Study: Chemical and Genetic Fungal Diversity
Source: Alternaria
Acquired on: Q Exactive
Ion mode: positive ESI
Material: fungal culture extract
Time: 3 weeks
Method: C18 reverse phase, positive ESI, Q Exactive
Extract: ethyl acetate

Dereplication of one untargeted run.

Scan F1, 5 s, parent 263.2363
{"mz_values": [67.0542, 81.0697, 93.0697, 95.0853, 107.0853, 109.1010, 119.0853, 121.1009, 123.1165, 133.1009, 135.1165, 147.1165, 149.1321, 161.1321, 165.1634, 175.1478, 245.2258, 263.2364], "intensity_values": [234, 452, 113, 501, 118, 361, 118, 150, 185, 149, 122, 144, 120, 142, 114, 114, 615, 1000], "ion": ["C5H7+", "C6H9+", "C7H9+", "C7H11+", "C8H11+", "C8H13+", "C9H11+", "", "C9H15+", "C10H13+", "C10H15+", "C11H15+", "C11H17+", "C12H17+", "C12H21+ (loss of C6H10O)", "C13H19+ (loss of C5H12O)", "C18H29+ (loss of H2O)", "precursor"]}
What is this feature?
Composition C18H31O+; not identified further.

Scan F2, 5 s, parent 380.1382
{"mz_values": [91.0540, 105.0333, 118.0648, 120.0442, 132.0805, 133.0839, 146.0235, 204.0800, 249.0649, 302.0912, 307.1226, 321.1010, 323.1169, 324.1195, 339.1113, 349.0950, 352.1425, 380.1382], "intensity_values": [110, 8, 8, 12, 207, 11, 22, 14, 14, 8, 14, 22, 358, 49, 22, 22, 8, 1000], "ion": ["C7H7+", "", "C8H8N+", "C7H6NO+", "C9H10N+", "", "", "C15H10N+", "C15H9N2O2+", "", "C22H15N2+ (loss of C2H3NO2)", "C22H13N2O+ (loss of C2H5NO)", "C22H15N2O+ (loss of C2H3NO)", "", "C22H15N2O2+ (loss of C2H3N)", "", "", "precursor"]}
What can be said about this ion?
Formula C24H17N3O2, ion [M+H]+. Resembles Benzomalvin B (CN1C(=O)c2ccccc2-n2c(nc3ccccc3c2=O)C1=Cc1ccccc1) but not peak for peak; possibly an isomer.

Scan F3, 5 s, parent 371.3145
{"mz_values": [55.0544, 57.0701, 69.0699, 71.0854, 83.0490, 91.0572, 97.1010, 101.0596, 111.0439, 123.0803, 129.0544, 130.0578, 141.0657, 147.0649, 148.0681, 282.1678, 285.0091, 300.1801], "intensity_values": [66, 174, 25, 234, 55, 49, 76, 447, 386, 28, 691, 22, 30, 1000, 34, 25, 27, 20], "ion": ["C4H7+", "C4H9+ from *CCCC", "C5H9+", "C5H11+", "", "", "", "C5H9O2+", "C6H7O2+", "", "C6H9O3+", "", "", "C6H11O4+", "", "", "", ""]}
What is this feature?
Di(2-ethylhexyl) adipate, C22H42O4, [M+H]+, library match (level 2). SMILES C(=O)(CCCCC(=O)OCC(CC)CCCC)OCC(CC)CCCC

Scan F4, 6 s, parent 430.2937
{"mz_values": [97.0647, 105.0699, 119.0856, 161.1319, 170.1172, 182.1171, 196.0966, 196.1332, 214.1070, 215.1107, 269.1901, 271.2054, 340.2268, 358.2361, 394.2737, 412.2837, 413.2884, 430.2950], "intensity_values": [106, 69, 80, 143, 285, 228, 71, 83, 1000, 98, 82, 172, 111, 105, 142, 601, 142, 307], "ion": ["C6H9O+", "C8H9+", "C9H11+", "C12H17+", "C9H16NO2+ from *c1c(O)c(C(C)CC)n(C)c1O", "C10H16NO2+", "C10H14NO3+ from *C(=O)c1c(O)c(C(C)CC)n(C)c1O", "C11H18NO2+", "C10H16NO4+", "", "", "", "C22H30NO2+ (loss of C4H10O2)", "C22H32NO3+ from *C1C=CC2CC(C)CC(C)C2C1C(=O)c1c(O)c(C(C)CC)n(C)c1O", "C26H36NO2+ (loss of 2 H2O)", "C26H38NO3+ (loss of H2O)", "", "precursor"]}
Which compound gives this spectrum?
[M+H]+ of C26H39NO4; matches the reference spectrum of CCC(C)c1c(O)c(C(=O)C2C3C(C)CC(C)CC3C=CC2C2(C)OC2C)c(O)n1C.

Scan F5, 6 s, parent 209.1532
{"mz_values": [71.0491, 79.0541, 81.0698, 83.0489, 93.0697, 95.0853, 97.0647, 107.0853, 121.1009, 123.0803, 131.0854, 145.1008, 149.0231, 149.0957, 163.1112, 191.0700, 191.1429, 209.1529], "intensity_values": [272, 213, 1000, 131, 210, 210, 212, 278, 165, 143, 149, 130, 516, 129, 130, 279, 150, 497], "ion": ["C4H7O+", "C6H7+", "C6H9+", "C5H7O+", "C7H9+", "C7H11+", "C6H9O+", "C8H11+", "", "C8H11O+ (loss of C5H10O)", "C10H11+ (loss of C3H10O2)", "C11H13+ (loss of C2H8O2)", "", "C10H13O+ (loss of C3H8O)", "C11H15O+ (loss of C2H6O)", "", "C13H19O+ (loss of H2O)", "precursor"]}
Which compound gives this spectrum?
Composition C13H21O2+; not identified further.

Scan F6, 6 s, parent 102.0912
{"mz_values": [55.0545, 56.0497, 56.0578, 57.0337, 57.0701, 59.0493, 59.0605, 60.0445, 74.0599, 75.0439, 83.0490, 84.0444, 84.0523, 84.0807, 85.0282, 85.0645, 87.0676, 102.0911], "intensity_values": [324, 179, 56, 54, 391, 99, 82, 52, 62, 36, 170, 34, 36, 119, 175, 61, 37, 1000], "ion": ["C4H7+ (loss of CH5NO)", "C3H6N+ (loss of C2H6O)", "", "C3H5O+ (loss of C2H7N)", "C4H9+ (loss of CH3NO)", "C3H7O+ (loss of C2H5N)", "", "C2H6NO+ (loss of C3H6)", "C3H8NO+ (loss of C2H4)", "", "", "", "", "C5H10N+ (loss of H2O)", "", "C5H9O+ (loss of NH3)", "", "precursor"]}
Best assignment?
Composition C5H12NO+; not identified further.

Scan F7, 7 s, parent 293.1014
{"mz_values": [67.0542, 69.0332, 81.0698, 95.0854, 109.1010, 201.0908, 203.1060, 211.0749, 213.0906, 229.0855, 231.1011, 239.0697, 247.0947, 257.0803, 258.0838, 275.0909, 275.1999, 293.1046], "intensity_values": [33, 32, 52, 46, 33, 75, 34, 37, 48, 224, 50, 56, 31, 1000, 76, 323, 39, 53], "ion": ["", "C4H5O+", "", "", "", "C13H13O2+ (loss of C2H4O4)", "C13H15O2+ (loss of C2H2O4)", "C14H11O2+ (loss of CH6O4)", "C14H13O2+ (loss of CH4O4)", "C14H13O3+ (loss of CH2O2 + H2O)", "C14H15O3+ (loss of CH2O3)", "C15H11O3+ (loss of 3 H2O)", "", "C15H13O4+ (loss of 2 H2O)", "", "C15H15O5+ (loss of H2O)", "", "precursor"]}
Best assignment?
Formula C15H16O6, ion [M+H]+. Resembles Altenuene (COc1cc(O)c2c(c1)C1=CC(O)C(O)CC1(C)OC2=O) but not peak for peak; possibly an isomer.

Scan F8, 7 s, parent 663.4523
{"mz_values": [57.0701, 327.0769, 383.1393, 384.1448, 439.2021, 440.2063, 495.2648, 496.2685, 551.3271, 552.3315, 607.3900, 608.3921, 663.4517], "intensity_values": [118, 143, 420, 50, 679, 102, 1000, 170, 379, 81, 249, 69, 82], "ion": ["", "C18H16O4P+", "C22H24O4P+", "", "C26H32O4P+", "", "C30H40O4P+", "", "C34H48O4P+", "", "C38H56O4P+ (loss of C4H8)", "", "precursor"]}
What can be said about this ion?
Level 2: Tris(2,4-di-tert-butylphenyl)phosphate | C42H63O4P | [M+H]+ | CC(C)(C)c1ccc(OP(=O)(Oc2ccc(C(C)(C)C)cc2C(C)(C)C)Oc2ccc(C(C)(C)C)cc2C(C)(C)C)c(C(C)(C)C)c1

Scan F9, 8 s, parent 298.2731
{"mz_values": [55.0545, 57.0701, 67.0542, 69.0698, 71.0855, 81.0697, 83.0854, 85.1010, 89.0595, 95.0853, 97.1011, 103.0751, 109.1009, 121.1010, 123.1164, 239.2365, 257.2469, 279.2324], "intensity_values": [160, 1000, 179, 321, 724, 421, 314, 457, 176, 538, 341, 178, 300, 130, 171, 154, 716, 130], "ion": ["C4H7+", "C4H9+", "C5H7+", "C5H9+", "C5H11+", "C6H9+", "C6H11+", "C6H13+", "", "C7H11+", "C7H13+", "C5H11O2+", "C8H13+", "", "C9H15+", "C16H31O+ (loss of C2H5NO)", "C16H33O2+ (loss of C2H3N)", ""]}
Identity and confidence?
Composition C18H36NO2+; not identified further.

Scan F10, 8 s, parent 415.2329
{"mz_values": [58.0653, 86.0963, 119.0853, 132.0805, 161.1326, 171.1487, 189.1021, 199.1440, 214.1070, 217.0966, 238.1538, 256.1802, 302.1483, 312.1698, 313.1741, 330.1807, 358.2095, 415.2330], "intensity_values": [1000, 73, 343, 95, 63, 206, 138, 131, 210, 151, 83, 237, 126, 499, 76, 115, 87, 192], "ion": ["C3H8N+", "C5H12N+", "", "C9H10N+", "", "C9H19N2O+", "C11H13N2O+", "C10H19N2O2+", "", "C12H13N2O2+", "C12H20N3O2+", "C16H22N3+", "", "C18H22N3O2+", "", "C18H24N3O3+ (loss of C4H7NO)", "", "precursor"]}
Best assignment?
C22H30N4O4, [M+H]+: Tentoxin or an isomer (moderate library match). CC(C)CC1NC(=O)C(C)N(C)C(=O)CNC(=O)C(=Cc2ccccc2)N(C)C1=O

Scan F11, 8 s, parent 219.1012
{"mz_values": [81.0699, 93.0697, 95.0854, 121.1010, 131.0489, 131.0851, 135.1164, 145.1009, 159.0800, 159.1165, 163.0747, 173.0958, 177.0543, 191.0699, 201.0537, 201.0905, 201.1635, 219.1007], "intensity_values": [173, 205, 172, 242, 664, 257, 187, 307, 227, 177, 163, 1000, 170, 333, 184, 315, 189, 945], "ion": ["C6H9+", "C7H9+", "C7H11+", "", "C9H7O+ (loss of C4H8O2)", "C10H11+ (loss of C3H4O3)", "C10H15+ (loss of C3O3)", "C11H13+ (loss of C2H2O3)", "C11H11O+ (loss of C2H4O2)", "", "C10H11O2+ (loss of C3H4O)", "C12H13O+ (loss of CH2O2)", "C10H9O3+ (loss of C3H6)", "C11H11O3+ (loss of C2H4)", "", "C13H13O2+ (loss of H2O)", "", "precursor"]}
Annotation?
Composition C13H15O3+; not identified further.

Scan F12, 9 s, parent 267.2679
{"mz_values": [55.0545, 57.0701, 67.0543, 69.0698, 71.0855, 81.0698, 83.0854, 85.1011, 93.0698, 95.0854, 96.0887, 97.1010, 99.0803, 107.0851, 109.1010, 121.1009, 123.1167, 136.0617], "intensity_values": [182, 957, 397, 435, 655, 789, 436, 427, 216, 1000, 133, 358, 134, 165, 539, 139, 224, 141], "ion": ["C4H7+", "C4H9+", "C5H7+", "C5H9+", "C5H11+", "C6H9+", "C6H11+", "C6H13+", "C7H9+", "C7H11+", "", "C7H13+", "C6H11O+", "C8H11+", "C8H13+", "", "C9H15+", ""]}
Which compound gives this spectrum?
Likely formula C18H34O ([M+H]+, ion C18H35O+).
Chance of each structure for C18H34O [M+H]+: octadec-1-yn-3-ol, C#CC(O)CCCCCCCCCCCCCCC, p=0.05 | octadec-1-en-5-one, C=CCCC(=O)CCCCCCCCCCCCC, p=0.05 | octadec-17-en-6-one, C=CCCCCCCCCCCC(=O)CCCCC, p=0.04 | other, p=0.86

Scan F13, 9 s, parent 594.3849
{"mz_values": [58.0654, 86.0599, 86.0963, 100.1118, 114.0548, 157.0969, 175.1076, 194.1173, 199.1438, 212.1283, 271.1650, 340.2208, 368.2543, 439.2919, 453.3062, 467.2867, 481.3011, 594.3855], "intensity_values": [215, 134, 93, 83, 482, 364, 91, 1000, 95, 130, 106, 107, 107, 196, 462, 145, 332, 316], "ion": ["C3H8N+", "C4H8NO+", "C5H12N+", "", "C5H8NO2+", "C7H13N2O2+", "C7H15N2O3+", "C11H16NO2+", "C10H19N2O2+", "C11H18NO3+", "C13H23N2O4+", "", "C19H34N3O4+", "", "C23H41N4O5+", "", "C24H41N4O6+", "precursor"]}
Annotation?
Level 3: C30H51N5O7 | [M+H]+ | Destruxin B or isomer | CCC(C)C1NC(=O)C2CCCN2C(=O)C(CC(C)C)OC(=O)CCNC(=O)C(C)N(C)C(=O)C(C(C)C)N(C)C1=O

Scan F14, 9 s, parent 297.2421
{"mz_values": [57.0701, 67.0543, 69.0699, 71.0855, 81.0697, 83.0854, 85.1011, 95.0854, 97.1010, 99.0804, 107.0854, 109.1010, 121.1011, 123.1167, 135.1162, 147.1163, 257.2465, 279.2309], "intensity_values": [870, 385, 520, 1000, 820, 488, 354, 817, 435, 398, 268, 563, 324, 282, 302, 247, 587, 596], "ion": ["C4H9+", "C5H7+", "C5H9+", "C5H11+", "C6H9+", "C6H11+", "C6H13+", "C7H11+", "C7H13+", "C6H11O+", "C8H11+", "C8H13+", "", "C9H15+", "C10H15+", "C11H15+", "", "C18H31O2+ (loss of H2O)"]}
Best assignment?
Composition C18H33O3+; not identified further. Possibly formed in the source.

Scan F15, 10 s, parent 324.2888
{"mz_values": [57.0700, 62.0602, 67.0543, 69.0700, 71.0854, 81.0698, 83.0854, 95.0854, 97.1013, 107.0854, 109.1010, 121.1012, 135.1169, 165.0655, 259.9926, 276.0013, 276.9949, 324.2889], "intensity_values": [141, 1000, 93, 151, 140, 206, 165, 234, 127, 75, 103, 102, 109, 315, 84, 147, 641, 226], "ion": ["C4H9+", "C2H8NO+", "C5H7+", "C5H9+", "C5H11+", "C6H9+", "C6H11+", "C7H11+", "C7H13+", "C8H11+", "C8H13+", "", "C10H15+", "", "", "", "", "precursor"]}
Identity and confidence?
Lipid: NAE 18:2 (C20H37NO2, [M+H]+).

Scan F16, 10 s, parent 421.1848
{"mz_values": [71.0853, 107.0854, 109.1011, 121.0647, 121.1013, 125.8312, 135.0802, 149.0226, 153.0543, 163.0752, 205.1219, 233.1162, 245.1169, 275.1276, 287.1264, 316.8236, 403.2863, 421.1845], "intensity_values": [34, 28, 19, 28, 19, 18, 27, 61, 752, 29, 80, 32, 27, 131, 25, 19, 18, 1000], "ion": ["C5H11+", "", "", "", "", "", "", "C8H5O3+", "C8H9O3+", "", "C13H17O2+", "C14H17O3+", "", "C16H19O4+", "", "", "", "precursor"]}
What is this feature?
Likely formula C22H28O8 ([M+H]+, ion C22H29O8+).
Chance of each structure for C22H28O8 [M+H]+: Aspertetranone C, Cc1oc(=O)c2c(c1C)OC1(C)C(C2)C(C)C2(O)CC(=O)C(C)(C)C(=O)C2(O)C1O, p=0.08 | Emerone A, Cc1oc(=O)c2c(c1C)OC1(C)C(O)C(=O)C3(O)C(C)(C)C(=O)CC3(O)C(C)C1C2, p=0.07 | other, p=0.85

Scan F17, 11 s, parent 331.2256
{"mz_values": [57.0701, 69.0699, 71.0855, 81.0697, 83.0853, 85.1009, 95.0854, 109.1010, 133.1008, 211.1478, 224.1557, 239.1419, 257.1516, 277.1944, 295.2047, 313.2169, 313.2726, 331.2257], "intensity_values": [240, 124, 225, 171, 124, 154, 233, 195, 134, 169, 117, 139, 145, 120, 273, 229, 139, 1000], "ion": ["C4H9+", "C5H9+", "C5H11+", "C6H9+", "C6H11+", "C6H13+", "C7H11+", "C8H13+", "C10H13+", "C16H19+", "C17H20+•", "", "", "C21H25+ (loss of 3 H2O)", "C21H27O+ (loss of 2 H2O)", "", "", "precursor"]}
Annotation?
Composition C21H31O3+; not identified further.

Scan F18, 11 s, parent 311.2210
{"mz_values": [55.0543, 57.0700, 67.0543, 69.0698, 71.0854, 81.0335, 81.0697, 83.0853, 93.0697, 95.0854, 97.1009, 109.1010, 121.1007, 135.1166, 209.1320, 265.1935, 292.2263, 293.2109], "intensity_values": [256, 438, 449, 582, 382, 367, 705, 405, 223, 478, 424, 264, 237, 268, 221, 321, 407, 1000], "ion": ["C4H7+", "C4H9+", "C5H7+", "C5H9+", "C5H11+", "C5H5O+", "C6H9+", "C6H11+", "C7H9+", "C7H11+", "C7H13+", "C8H13+", "", "C10H15+", "C16H17+", "", "", "C18H29O3+ (loss of H2O)"]}
Best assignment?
Composition C18H31O4+; not identified further.

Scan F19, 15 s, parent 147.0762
{"mz_values": [84.0443, 84.0806, 85.0475, 101.0709, 102.0548, 130.0497, 130.0860, 131.0533, 147.0766], "intensity_values": [1000, 313, 20, 56, 198, 740, 144, 28, 46], "ion": ["C4H6NO+ (loss of CH5NO2)", "", "", "C4H9N2O+ (loss of CH2O2)", "C4H8NO2+ (loss of CH3NO)", "C5H8NO3+ (loss of NH3)", "", "", "precursor"]}
What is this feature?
Neutral formula C5H10N2O3 ([M+H]+); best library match Glutamine, SMILES N=C(O)CCC(N)C(=O)O.

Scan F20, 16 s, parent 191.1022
{"mz_values": [62.0601, 73.0283, 74.0599, 74.0963, 84.0442, 105.9628, 110.0125, 119.0174, 127.0863, 128.0216, 128.0703, 130.0497, 134.0446, 149.9521, 167.9628, 173.0918, 174.0757, 191.1015], "intensity_values": [1000, 40, 48, 79, 361, 257, 46, 68, 40, 92, 409, 243, 46, 75, 77, 165, 595, 216], "ion": ["C2H8NO+", "", "C3H8NO+", "C4H12N+", "C4H6NO+", "", "", "", "C6H11N2O+ (loss of CH2O2 + H2O)", "", "C6H10NO2+ (loss of CH5NO2)", "C5H8NO3+ (loss of C2H7NO)", "C4H8NO4+ (loss of C3H7N)", "", "", "C7H13N2O3+ (loss of H2O)", "C7H12NO4+ (loss of NH3)", "precursor"]}
Identity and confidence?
Likely formula C7H14N2O4 ([M+H]+, ion C7H15N2O4+).
Chance of each structure for C7H14N2O4 [M+H]+: n5-(2-hydroxyethyl)-l-glutamine, NC(CCC(=O)NCCO)C(=O)O, p=0.23 | 2-amino-5-(2-aminoethoxy)-5-oxopentanoic acid, NCCOC(=O)CCC(N)C(=O)O, p=0.09 | other, p=0.68
